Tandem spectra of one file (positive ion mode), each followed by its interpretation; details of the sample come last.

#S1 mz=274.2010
(81.070, 21) <C6H9+>
(83.086, 26) <C6H11+>
(95.086, 66) <C7H11+>
(97.101, 32) <C7H13+>
(109.101, 57) <C8H13+>
(119.086, 14) <C9H11+>
(133.102, 21) <C10H13+>
(137.096, 15) <C9H13O+>
(175.148, 100) <C13H19+ (loss of CH9NO4)>
(193.159, 78) <C13H21O+ (loss of CH7NO3)>
(194.941, 14)
(211.169, 68) <C13H23O2+ (loss of CH5NO2)>
(228.196, 61) <C13H26NO2+ (loss of CH2O2)>
(229.180, 52) <C13H25O3+ (loss of CH3NO)>
Assignment: The ion is C14H28NO4+. RT = 9.2 min

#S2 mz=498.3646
(87.044, 5) <C4H7O2+>
(97.065, 25) <C6H9O+>
(115.075, 100) <C6H11O2+>
(117.091, 67) <C6H13O2+>
(140.069, 6)
(156.011, 14)
(173.118, 4)
(175.133, 23) <C9H19O3+>
(233.175, 4) <C12H25O4+>
(258.042, 4)
(271.032, 7)
(385.977, 4)
(447.349, 7)
(498.358, 6)
Assignment: Likely formula C24H48O9 ([M+NH4]+, ion C24H52NO9+). RT = 9.3 min

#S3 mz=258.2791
(83.086, 9) <C6H11+>
(85.101, 3)
(97.101, 9) <C7H13+>
(111.117, 1)
(139.076, 1)
(152.953, 2)
(170.963, 12)
(188.974, 10)
(193.979, 8)
(195.138, 2)
(211.990, 5)
(240.269, 100) <C16H34N+ (loss of H2O)>
(258.279, 23) <C16H36NO+ precursor>
Assignment: Likely formula C16H35NO ([M+H]+, ion C16H36NO+). RT = 9.3 min.
Ranked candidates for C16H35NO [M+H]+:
1-aminohexadecan-2-ol, CCCCCCCCCCCCCCC(O)CN (12%)
not listed (88%)
